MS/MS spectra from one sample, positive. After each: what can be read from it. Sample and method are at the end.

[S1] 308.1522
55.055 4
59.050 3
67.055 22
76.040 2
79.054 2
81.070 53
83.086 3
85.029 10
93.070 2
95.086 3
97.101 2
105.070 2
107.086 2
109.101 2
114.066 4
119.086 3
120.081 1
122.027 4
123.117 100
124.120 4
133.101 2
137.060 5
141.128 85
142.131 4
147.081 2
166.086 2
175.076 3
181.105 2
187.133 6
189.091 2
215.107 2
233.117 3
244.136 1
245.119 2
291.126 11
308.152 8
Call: The ion is C13H26NO5S+. Estimated probability 0.95. RT 2.8 min.
Peak assignments: 67.055 = C5H7+; 81.070 = C6H9+; 85.029 = C4H5O2+; 123.117 = C9H15+; 137.060 = C8H9O2+; 141.128 = C9H17O+; 187.133 = C10H19O3+; 291.126 = C13H23O5S+ (NH3 lost); 308.152 = C13H26NO5S+ precursor

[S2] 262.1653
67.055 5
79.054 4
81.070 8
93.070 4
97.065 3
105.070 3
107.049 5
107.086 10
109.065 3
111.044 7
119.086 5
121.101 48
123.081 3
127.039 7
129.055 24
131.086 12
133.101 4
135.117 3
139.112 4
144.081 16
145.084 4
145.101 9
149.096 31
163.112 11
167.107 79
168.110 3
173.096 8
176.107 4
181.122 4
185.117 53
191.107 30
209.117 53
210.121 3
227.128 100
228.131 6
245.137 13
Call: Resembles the [M+NH4]+ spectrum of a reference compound (CCCCCCC(C(=O)O)C(O)CC(=O)O, m/z 250.1649); the precursor differs by +C. Likely C12H20O5, observed as [M+NH4]+. The formula is firmer than the structure. RT 2.9 min.
Peak assignments: 79.054 = C6H7+; 81.070 = C6H9+; 93.070 = C7H9+; 105.070 = C8H9+; 107.049 = C7H7O+; 107.086 = C8H11+; 109.065 = C7H9O+; 111.044 = C6H7O2+; 119.086 = C9H11+; 121.101 = C9H13+; 131.086 = C10H11+; 133.101 = C10H13+; 135.117 = C10H15+; 139.112 = C9H15O+; 145.101 = C11H13+; 149.096 = C10H13O+; 163.112 = C11H15O+ (CH9NO4 lost); 167.107 = C10H15O2+ (C2H9NO3 lost); 181.122 = C11H17O2+ (CH7NO3 lost); 185.117 = C10H17O3+ (C2H7NO2 lost); 191.107 = C12H15O2+ (H9NO3 lost); 209.117 = C12H17O3+ (2 H2O + NH3 lost); 227.128 = C12H19O4+ (H2O + NH3 lost)

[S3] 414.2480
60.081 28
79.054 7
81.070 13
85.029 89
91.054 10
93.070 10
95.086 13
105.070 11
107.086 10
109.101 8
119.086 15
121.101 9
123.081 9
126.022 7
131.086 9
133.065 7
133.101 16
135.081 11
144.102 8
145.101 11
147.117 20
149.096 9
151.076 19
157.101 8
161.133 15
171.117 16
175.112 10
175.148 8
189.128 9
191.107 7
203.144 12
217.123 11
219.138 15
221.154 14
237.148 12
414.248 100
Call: C21H36NO7+; most likely C21H35NO7 as [M+H]+. No structure assigned. Estimated probability 0.94. RT 2.9 min.
Peak assignments: 60.081 = C3H10N+; 79.054 = C6H7+; 81.070 = C6H9+; 85.029 = C4H5O2+; 91.054 = C7H7+; 93.070 = C7H9+; 95.086 = C7H11+; 105.070 = C8H9+; 107.086 = C8H11+; 109.101 = C8H13+; 119.086 = C9H11+; 121.101 = C9H13+; 123.081 = C8H11O+; 131.086 = C10H11+; 133.065 = C9H9O+; 133.101 = C10H13+; 135.081 = C9H11O+; 144.102 = C7H14NO2+; 145.101 = C11H13+; 147.117 = C11H15+; 149.096 = C10H13O+; 151.076 = C9H11O2+; 157.101 = C12H13+; 161.133 = C12H17+; 171.117 = C13H15+; 175.112 = C12H15O+; 175.148 = C13H19+; 189.128 = C13H17O+; 191.107 = C12H15O2+; 203.144 = C14H19O+; 217.123 = C14H17O2+; 219.138 = C14H19O2+; 221.154 = C14H21O2+; 237.148 = C14H21O3+; 414.248 = C21H36NO7+ precursor

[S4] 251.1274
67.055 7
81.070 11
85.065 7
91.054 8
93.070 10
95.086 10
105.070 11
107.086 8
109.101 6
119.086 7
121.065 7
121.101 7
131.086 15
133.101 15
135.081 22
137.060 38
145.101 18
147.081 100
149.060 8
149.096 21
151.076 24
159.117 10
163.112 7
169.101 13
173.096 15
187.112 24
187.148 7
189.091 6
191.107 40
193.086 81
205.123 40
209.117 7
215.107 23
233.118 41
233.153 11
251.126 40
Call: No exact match. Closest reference: artemisinin, CC1CCC2C(C)C(=O)OC3OC4(C)CCC1C32OO4 ([M+H-H2O]+ 265.1434), shifted by -14.0157 (-CH2). That gives C14H19O4+. The formula is firmer than the structure. RT 2.9 min.
Peak assignments: 67.055 = C5H7+; 81.070 = C6H9+; 91.054 = C7H7+; 93.070 = C7H9+; 95.086 = C7H11+; 105.070 = C8H9+; 107.086 = C8H11+; 119.086 = C9H11+; 121.065 = C8H9O+; 121.101 = C9H13+; 131.086 = C10H11+; 133.101 = C10H13+; 135.081 = C9H11O+; 137.060 = C8H9O2+; 145.101 = C11H13+; 147.081 = C10H11O+; 149.096 = C10H13O+; 151.076 = C9H11O2+; 159.117 = C12H15+ (C2H4O4 lost); 163.112 = C11H15O+ (C3H4O3 lost); 169.101 = C13H13+ (CH6O4 lost); 173.096 = C12H13O+ (C2H6O3 lost); 187.112 = C13H15O+ (CH2O2 + H2O lost); 189.091 = C12H13O2+ (C2H6O2 lost); 191.107 = C12H15O2+ (C2H4O2 lost); 193.086 = C11H13O3+ (C3H6O lost); 205.123 = C13H17O2+ (CH2O2 lost); 215.107 = C14H15O2+ (2 H2O lost); 233.118 = C14H17O3+ (H2O lost); 251.126 = C14H19O4+ precursor

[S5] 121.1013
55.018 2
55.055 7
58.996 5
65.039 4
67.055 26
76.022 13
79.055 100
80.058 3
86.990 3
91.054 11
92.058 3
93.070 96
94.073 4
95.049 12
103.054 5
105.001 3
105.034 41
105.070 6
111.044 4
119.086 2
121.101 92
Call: The ion is C9H13+. Estimated probability 1.00. RT 2.9 min.
Peak assignments: 55.055 = C4H7+ (C5H6 lost); 67.055 = C5H7+ (C4H6 lost); 79.055 = C6H7+ (C3H6 lost); 91.054 = C7H7+ (C2H6 lost); 93.070 = C7H9+ (C2H4 lost); 105.070 = C8H9+ (CH4 lost); 121.101 = C9H13+ precursor

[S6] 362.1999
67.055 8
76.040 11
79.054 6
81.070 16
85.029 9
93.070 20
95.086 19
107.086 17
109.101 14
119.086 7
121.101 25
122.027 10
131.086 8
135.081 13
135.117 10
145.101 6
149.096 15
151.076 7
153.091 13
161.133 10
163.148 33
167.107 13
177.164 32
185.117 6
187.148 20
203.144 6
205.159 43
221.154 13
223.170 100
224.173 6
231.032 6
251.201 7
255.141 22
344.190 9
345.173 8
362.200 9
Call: C17H32NO5S+; most likely C17H31NO5S as [M+H]+. No structure assigned. Estimated probability 0.90. RT 3.0 min.
Peak assignments: 67.055 = C5H7+; 76.040 = C2H6NO2+; 79.054 = C6H7+; 81.070 = C6H9+; 85.029 = C4H5O2+; 93.070 = C7H9+; 95.086 = C7H11+; 107.086 = C8H11+; 109.101 = C8H13+; 119.086 = C9H11+; 121.101 = C9H13+; 122.027 = C3H8NO2S+; 131.086 = C10H11+; 135.081 = C9H11O+; 135.117 = C10H15+; 145.101 = C11H13+; 149.096 = C10H13O+; 151.076 = C9H11O2+; 153.091 = C9H13O2+; 161.133 = C12H17+; 163.148 = C12H19+; 167.107 = C10H15O2+; 177.164 = C13H21+; 185.117 = C10H17O3+; 187.148 = C14H19+; 203.144 = C14H19O+; 205.159 = C14H21O+; 221.154 = C14H21O2+; 223.170 = C14H23O2+; 251.201 = C16H27O2+; 255.141 = C14H23O2S+; 344.190 = C17H30NO4S+ (H2O lost); 345.173 = C17H29O5S+ (NH3 lost); 362.200 = C17H32NO5S+ precursor

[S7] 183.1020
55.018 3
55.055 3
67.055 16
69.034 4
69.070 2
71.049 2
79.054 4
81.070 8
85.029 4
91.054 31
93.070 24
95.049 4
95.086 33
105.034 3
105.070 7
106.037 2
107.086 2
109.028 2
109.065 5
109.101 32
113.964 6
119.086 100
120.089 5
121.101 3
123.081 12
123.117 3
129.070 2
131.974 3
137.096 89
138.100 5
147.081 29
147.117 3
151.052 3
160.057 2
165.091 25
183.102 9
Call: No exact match. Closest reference: Sebacic acid, O=C(O)CCCCCCCCC(=O)O ([M+H-H2O]+ 185.1172), shifted by -2.0157 (-H2). Ion formula C10H15O3+. The scaffold is a hypothesis. RT 3.0 min.
Peak assignments: 67.055 = C5H7+; 69.070 = C5H9+; 79.054 = C6H7+; 81.070 = C6H9+; 91.054 = C7H7+ (C3H8O3 lost); 93.070 = C7H9+ (C3H6O3 lost); 95.049 = C6H7O+ (C4H8O2 lost); 95.086 = C7H11+ (C3H4O3 lost); 105.070 = C8H9+ (C2H6O3 lost); 107.086 = C8H11+ (C2H4O3 lost); 109.101 = C8H13+ (C2H2O3 lost); 119.086 = C9H11+ (CH2O2 + H2O lost); 121.101 = C9H13+ (CH2O3 lost); 129.070 = C10H9+ (3 H2O lost); 137.096 = C9H13O+ (CH2O2 lost); 147.081 = C10H11O+ (2 H2O lost); 165.091 = C10H13O2+ (H2O lost); 183.102 = C10H15O3+ precursor

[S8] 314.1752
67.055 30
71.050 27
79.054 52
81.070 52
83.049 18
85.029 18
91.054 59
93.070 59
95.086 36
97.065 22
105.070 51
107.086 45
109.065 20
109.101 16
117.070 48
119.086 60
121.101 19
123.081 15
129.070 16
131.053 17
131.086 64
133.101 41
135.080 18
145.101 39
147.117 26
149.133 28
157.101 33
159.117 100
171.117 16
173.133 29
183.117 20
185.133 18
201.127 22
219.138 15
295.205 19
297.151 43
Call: The ion is best explained as C19H24NO3+. RT 3.0 min.
Peak assignments: 67.055 = C5H7+; 71.050 = C4H7O+; 79.054 = C6H7+; 81.070 = C6H9+; 83.049 = C5H7O+; 85.029 = C4H5O2+; 91.054 = C7H7+; 93.070 = C7H9+; 95.086 = C7H11+; 97.065 = C6H9O+; 105.070 = C8H9+; 107.086 = C8H11+; 109.065 = C7H9O+; 109.101 = C8H13+; 117.070 = C9H9+; 119.086 = C9H11+; 121.101 = C9H13+; 123.081 = C8H11O+; 129.070 = C10H9+; 131.086 = C10H11+; 133.101 = C10H13+; 135.080 = C9H11O+; 145.101 = C11H13+; 147.117 = C11H15+; 149.133 = C11H17+; 157.101 = C12H13+; 159.117 = C12H15+; 171.117 = C13H15+; 173.133 = C13H17+; 183.117 = C14H15+; 185.133 = C14H17+; 201.127 = C14H17O+; 219.138 = C14H19O2+ (C5H5NO lost)

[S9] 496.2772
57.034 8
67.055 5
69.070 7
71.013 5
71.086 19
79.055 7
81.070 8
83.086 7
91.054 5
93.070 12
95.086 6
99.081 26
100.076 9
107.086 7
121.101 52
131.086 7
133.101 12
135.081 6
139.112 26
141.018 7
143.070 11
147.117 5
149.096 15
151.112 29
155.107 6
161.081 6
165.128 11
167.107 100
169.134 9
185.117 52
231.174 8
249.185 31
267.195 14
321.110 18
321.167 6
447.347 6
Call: C22H42NO11+; most likely C22H38O11 as [M+NH4]+. No structure assigned. Estimated probability 0.97. RT 3.0 min.
Peak assignments: 57.034 = C3H5O+; 67.055 = C5H7+; 69.070 = C5H9+; 71.013 = C3H3O2+; 71.086 = C5H11+; 79.055 = C6H7+; 81.070 = C6H9+; 83.086 = C6H11+; 91.054 = C7H7+; 93.070 = C7H9+; 95.086 = C7H11+; 99.081 = C6H11O+; 107.086 = C8H11+; 121.101 = C9H13+; 131.086 = C10H11+; 133.101 = C10H13+; 135.081 = C9H11O+; 139.112 = C9H15O+; 141.018 = C6H5O4+; 143.070 = C7H11O3+; 147.117 = C11H15+; 149.096 = C10H13O+; 151.112 = C10H15O+; 155.107 = C9H15O2+; 161.081 = C7H13O4+; 165.128 = C11H17O+; 167.107 = C10H15O2+; 185.117 = C10H17O3+; 231.174 = C16H23O+; 249.185 = C16H25O2+; 267.195 = C16H27O3+

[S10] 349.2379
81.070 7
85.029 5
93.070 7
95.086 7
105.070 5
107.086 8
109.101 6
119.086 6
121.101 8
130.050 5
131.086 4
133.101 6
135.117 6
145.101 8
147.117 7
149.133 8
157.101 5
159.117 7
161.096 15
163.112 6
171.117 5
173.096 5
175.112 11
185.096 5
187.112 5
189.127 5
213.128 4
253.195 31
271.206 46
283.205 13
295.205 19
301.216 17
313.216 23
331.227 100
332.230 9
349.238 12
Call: The ion is C21H33O4+. Likely class: Steroids and steroid derivatives. Estimated probability 1.00. RT 3.0 min.
Peak assignments: 81.070 = C6H9+; 85.029 = C4H5O2+; 93.070 = C7H9+; 95.086 = C7H11+; 105.070 = C8H9+; 107.086 = C8H11+; 109.101 = C8H13+; 119.086 = C9H11+; 121.101 = C9H13+; 131.086 = C10H11+; 133.101 = C10H13+; 135.117 = C10H15+; 145.101 = C11H13+; 147.117 = C11H15+; 149.133 = C11H17+; 157.101 = C12H13+; 159.117 = C12H15+; 161.096 = C11H13O+; 163.112 = C11H15O+; 171.117 = C13H15+; 173.096 = C12H13O+; 175.112 = C12H15O+; 185.096 = C13H13O+; 187.112 = C13H15O+; 189.127 = C13H17O+; 253.195 = C19H25+ (C2H8O4 lost); 271.206 = C19H27O+ (C2H6O3 lost); 283.205 = C20H27O+ (CH6O3 lost); 295.205 = C21H27O+ (3 H2O lost); 301.216 = C20H29O2+ (CH4O2 lost); 313.216 = C21H29O2+ (2 H2O lost); 331.227 = C21H31O3+ (H2O lost); 349.238 = C21H33O4+ precursor

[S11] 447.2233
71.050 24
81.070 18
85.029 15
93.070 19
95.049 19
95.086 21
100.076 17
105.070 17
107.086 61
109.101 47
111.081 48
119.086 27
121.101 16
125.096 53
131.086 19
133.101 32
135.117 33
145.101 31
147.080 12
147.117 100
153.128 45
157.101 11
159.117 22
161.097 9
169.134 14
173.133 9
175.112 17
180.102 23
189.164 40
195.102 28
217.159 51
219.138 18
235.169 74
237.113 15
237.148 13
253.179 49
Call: The ion is C21H35O10+. Estimated probability 0.98. RT 3.0 min.
Peak assignments: 71.050 = C4H7O+; 81.070 = C6H9+; 85.029 = C4H5O2+; 93.070 = C7H9+; 95.049 = C6H7O+; 95.086 = C7H11+; 105.070 = C8H9+; 107.086 = C8H11+; 109.101 = C8H13+; 111.081 = C7H11O+; 119.086 = C9H11+; 121.101 = C9H13+; 125.096 = C8H13O+; 131.086 = C10H11+; 133.101 = C10H13+; 135.117 = C10H15+; 145.101 = C11H13+; 147.080 = C10H11O+; 147.117 = C11H15+; 153.128 = C10H17O+; 157.101 = C12H13+; 159.117 = C12H15+; 161.097 = C11H13O+; 173.133 = C13H17+; 175.112 = C12H15O+; 189.164 = C14H21+; 195.102 = C11H15O3+; 217.159 = C15H21O+; 219.138 = C14H19O2+; 235.169 = C15H23O2+; 237.113 = C13H17O4+; 237.148 = C14H21O3+; 253.179 = C15H25O3+

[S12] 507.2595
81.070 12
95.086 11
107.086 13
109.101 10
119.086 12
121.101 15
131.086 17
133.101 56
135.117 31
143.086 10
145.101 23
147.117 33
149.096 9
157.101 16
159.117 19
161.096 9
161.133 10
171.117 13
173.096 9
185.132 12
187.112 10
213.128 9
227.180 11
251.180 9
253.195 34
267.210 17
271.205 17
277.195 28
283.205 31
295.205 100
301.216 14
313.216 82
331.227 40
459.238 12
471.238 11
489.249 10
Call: The ion is C27H39O9+. Estimated probability 0.92. RT 3.0 min.
Possible structures (probability): Cortolone-3-glucuronide, CC12CC(OC3OC(C(=O)O)C(O)C(O)C3O)CCC1CCC1C2C(=O)CC2(C)C1CCC2(O)C(O)CO as [M+H-2H2O]+ (0.18); CC12CCC(OC3OC(C(=O)O)C(O)C(O)C3O)CC1CCC1C2C(O)CC2(C)C1CCC2(O)C(=O)CO as [M+H-2H2O]+ (0.11); CC12CC(=O)C3C(CCC4CC(OC5OC(C(=O)O)C(O)C(O)C5O)CCC43C)C1CCC2C(=O)CO as [M+H-H2O]+ (0.06); CC12CC(=O)C3C(CCC4CC(O)CCC43C)C1CCC2C(=O)COC1OC(C(=O)O)C(O)C(O)C1O as [M+H-H2O]+ (0.04); other (0.61)
Peak assignments: 81.070 = C6H9+; 95.086 = C7H11+; 107.086 = C8H11+; 109.101 = C8H13+; 119.086 = C9H11+; 121.101 = C9H13+; 131.086 = C10H11+; 133.101 = C10H13+; 135.117 = C10H15+; 143.086 = C11H11+; 145.101 = C11H13+; 147.117 = C11H15+; 149.096 = C10H13O+; 157.101 = C12H13+; 159.117 = C12H15+; 161.096 = C11H13O+; 161.133 = C12H17+; 171.117 = C13H15+; 173.096 = C12H13O+; 185.132 = C14H17+; 187.112 = C13H15O+; 213.128 = C15H17O+; 227.180 = C17H23+; 251.180 = C19H23+; 253.195 = C19H25+; 267.210 = C20H27+; 271.205 = C19H27O+; 277.195 = C21H25+; 283.205 = C20H27O+; 295.205 = C21H27O+; 301.216 = C20H29O2+; 313.216 = C21H29O2+; 331.227 = C21H31O3+; 459.238 = C26H35O7+ (CH4O2 lost); 471.238 = C27H35O7+ (2 H2O lost); 489.249 = C27H37O8+ (H2O lost)

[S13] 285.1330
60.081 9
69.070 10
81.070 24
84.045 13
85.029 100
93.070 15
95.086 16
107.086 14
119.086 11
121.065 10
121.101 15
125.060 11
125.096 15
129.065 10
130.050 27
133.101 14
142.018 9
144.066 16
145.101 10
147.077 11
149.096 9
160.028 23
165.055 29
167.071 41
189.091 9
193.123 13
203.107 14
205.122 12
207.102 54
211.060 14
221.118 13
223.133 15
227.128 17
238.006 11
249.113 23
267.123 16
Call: C14H21O6+; most likely C14H20O6 as [M+H]+. No structure assigned. Estimated probability 0.93. RT 3.1 min.
Possible structures for C14H20O6 [M+H]+ (probability): Cc1c(CCCC(C)O)oc(CCC(=O)O)c1C(=O)O (0.21); other (0.79)
Peak assignments: 69.070 = C5H9+; 81.070 = C6H9+; 85.029 = C4H5O2+; 93.070 = C7H9+; 95.086 = C7H11+; 107.086 = C8H11+; 119.086 = C9H11+; 121.065 = C8H9O+; 121.101 = C9H13+; 125.060 = C7H9O2+; 125.096 = C8H13O+; 133.101 = C10H13+; 145.101 = C11H13+; 149.096 = C10H13O+; 165.055 = C9H9O3+; 167.071 = C9H11O3+; 189.091 = C12H13O2+ (C2H8O4 lost); 193.123 = C12H17O2+ (C2H4O4 lost); 203.107 = C13H15O2+ (CH6O4 lost); 205.122 = C13H17O2+ (CH4O4 lost); 207.102 = C12H15O3+ (C2H6O3 lost); 211.060 = C10H11O5+ (C4H10O lost); 221.118 = C13H17O3+ (CH2O2 + H2O lost); 223.133 = C13H19O3+ (CH2O3 lost); 227.128 = C12H19O4+ (C2H2O2 lost); 249.113 = C14H17O4+ (2 H2O lost); 267.123 = C14H19O5+ (H2O lost)

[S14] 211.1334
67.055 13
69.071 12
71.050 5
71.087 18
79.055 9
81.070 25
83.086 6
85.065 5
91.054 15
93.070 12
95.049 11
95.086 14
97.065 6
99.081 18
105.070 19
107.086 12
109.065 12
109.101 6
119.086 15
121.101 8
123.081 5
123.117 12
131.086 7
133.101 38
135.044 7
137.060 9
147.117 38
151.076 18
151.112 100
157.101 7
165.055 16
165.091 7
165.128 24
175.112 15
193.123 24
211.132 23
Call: Formula C12H18O3, ion [M+H]+. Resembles Jasmonic acid (C1(CC(=O)O)CCC(=O)C1CC=CCC) but not peak for peak; possibly an isomer. Compound class: Lipids and lipid-like molecules / Fatty Acyls. RT 3.1 min.
Peak assignments: 79.055 = C6H7+; 81.070 = C6H9+; 83.086 = C6H11+; 85.065 = C5H9O+; 91.054 = C7H7+; 93.070 = C7H9+; 95.049 = C6H7O+; 95.086 = C7H11+; 97.065 = C6H9O+; 105.070 = C8H9+; 107.086 = C8H11+; 109.065 = C7H9O+; 109.101 = C8H13+; 119.086 = C9H11+ (C3H8O3 lost); 121.101 = C9H13+ (C3H6O3 lost); 123.081 = C8H11O+ (C4H8O2 lost); 123.117 = C9H15+ (C3H4O3 lost); 131.086 = C10H11+ (C2H8O3 lost); 133.101 = C10H13+ (C2H6O3 lost); 137.060 = C8H9O2+ (C4H10O lost); 147.117 = C11H15+ (CH2O2 + H2O lost); 151.076 = C9H11O2+ (C3H8O lost); 151.112 = C10H15O+ (C2H4O2 lost); 157.101 = C12H13+ (3 H2O lost); 165.128 = C11H17O+ (CH2O2 lost); 175.112 = C12H15O+ (2 H2O lost); 193.123 = C12H17O2+ (H2O lost); 211.132 = C12H19O3+ precursor

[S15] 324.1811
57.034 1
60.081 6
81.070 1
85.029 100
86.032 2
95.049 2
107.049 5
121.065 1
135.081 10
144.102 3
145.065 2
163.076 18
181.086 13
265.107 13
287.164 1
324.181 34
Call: The ion is C17H26NO5+. Likely class: Fatty Acyls. Estimated probability 0.94. RT 3.1 min.
Peak assignments: 60.081 = C3H10N+; 85.029 = C4H5O2+; 107.049 = C7H7O+; 135.081 = C9H11O+; 163.076 = C10H11O2+; 181.086 = C10H13O3+; 265.107 = C14H17O5+ (C3H9N lost); 324.181 = C17H26NO5+ precursor

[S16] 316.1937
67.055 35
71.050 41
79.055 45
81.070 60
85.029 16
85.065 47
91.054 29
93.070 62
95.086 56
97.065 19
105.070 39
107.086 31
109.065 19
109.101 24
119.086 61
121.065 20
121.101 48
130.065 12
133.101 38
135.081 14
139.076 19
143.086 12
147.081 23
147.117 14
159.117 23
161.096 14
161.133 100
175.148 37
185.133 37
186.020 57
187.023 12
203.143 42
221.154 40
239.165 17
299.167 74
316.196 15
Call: Ion formula probably C16H30NO3S+. Estimated probability 0.78. RT 3.1 min.
Peak assignments: 67.055 = C5H7+; 71.050 = C4H7O+; 79.055 = C6H7+; 81.070 = C6H9+; 85.029 = C4H5O2+; 85.065 = C5H9O+; 91.054 = C7H7+; 93.070 = C7H9+; 95.086 = C7H11+; 97.065 = C6H9O+; 105.070 = C8H9+; 107.086 = C8H11+; 109.065 = C7H9O+; 109.101 = C8H13+; 119.086 = C9H11+; 121.065 = C8H9O+; 121.101 = C9H13+; 133.101 = C10H13+; 135.081 = C9H11O+; 139.076 = C8H11O2+; 143.086 = C11H11+; 147.081 = C10H11O+; 147.117 = C11H15+; 159.117 = C12H15+; 161.096 = C11H13O+; 161.133 = C12H17+; 175.148 = C13H19+; 185.133 = C14H17+; 203.143 = C14H19O+; 221.154 = C14H21O2+ (C2H9NOS lost); 239.165 = C14H23O3+ (C2H7NS lost); 299.167 = C16H27O3S+ (NH3 lost); 316.196 = C16H30NO3S+ precursor

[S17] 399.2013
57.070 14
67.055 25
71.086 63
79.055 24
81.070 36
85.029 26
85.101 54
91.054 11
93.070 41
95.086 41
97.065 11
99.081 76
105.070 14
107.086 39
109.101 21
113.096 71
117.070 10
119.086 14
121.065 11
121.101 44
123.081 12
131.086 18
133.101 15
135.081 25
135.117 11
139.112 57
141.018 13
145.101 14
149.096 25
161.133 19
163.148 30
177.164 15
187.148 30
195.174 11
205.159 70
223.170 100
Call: The ion is C20H31O8+. Estimated probability 0.93. RT 3.2 min.
Peak assignments: 57.070 = C4H9+; 67.055 = C5H7+; 71.086 = C5H11+; 79.055 = C6H7+; 81.070 = C6H9+; 85.029 = C4H5O2+; 85.101 = C6H13+; 91.054 = C7H7+; 93.070 = C7H9+; 95.086 = C7H11+; 97.065 = C6H9O+; 99.081 = C6H11O+; 105.070 = C8H9+; 107.086 = C8H11+; 109.101 = C8H13+; 113.096 = C7H13O+; 117.070 = C9H9+; 119.086 = C9H11+; 121.065 = C8H9O+; 121.101 = C9H13+; 123.081 = C8H11O+; 131.086 = C10H11+; 133.101 = C10H13+; 135.081 = C9H11O+; 135.117 = C10H15+; 139.112 = C9H15O+; 141.018 = C6H5O4+; 145.101 = C11H13+; 149.096 = C10H13O+; 161.133 = C12H17+; 163.148 = C12H19+; 177.164 = C13H21+; 187.148 = C14H19+; 195.174 = C13H23O+; 205.159 = C14H21O+; 223.170 = C14H23O2+

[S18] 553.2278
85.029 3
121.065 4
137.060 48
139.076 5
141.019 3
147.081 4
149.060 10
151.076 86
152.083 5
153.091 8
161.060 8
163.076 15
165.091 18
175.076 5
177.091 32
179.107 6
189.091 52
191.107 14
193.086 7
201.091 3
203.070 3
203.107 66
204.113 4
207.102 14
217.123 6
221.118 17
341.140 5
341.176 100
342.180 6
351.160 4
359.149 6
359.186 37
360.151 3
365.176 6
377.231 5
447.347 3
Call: C27H37O12+; most likely C27H36O12 as [M+H]+. No structure assigned. Estimated probability 0.99. RT 3.2 min.
Peak assignments: 137.060 = C8H9O2+; 139.076 = C8H11O2+; 149.060 = C9H9O2+; 151.076 = C9H11O2+; 153.091 = C9H13O2+; 161.060 = C10H9O2+; 163.076 = C10H11O2+; 165.091 = C10H13O2+; 175.076 = C11H11O2+; 177.091 = C11H13O2+; 179.107 = C11H15O2+; 189.091 = C12H13O2+; 191.107 = C12H15O2+; 193.086 = C11H13O3+; 203.107 = C13H15O2+; 207.102 = C12H15O3+; 217.123 = C14H17O2+; 221.118 = C13H17O3+; 341.140 = C20H21O5+; 341.176 = C21H25O4+; 359.149 = C20H23O6+; 359.186 = C21H27O5+; 377.231 = C22H33O5+

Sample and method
Organism or sample type: Homo sapiens
MS platform: Q Exactive
Sample metadata: method: C18 positive ESI, Q Exactive; extract: methanol; material: urine; clinical group: healthy
Project: Amerindians UrbanizationGradient
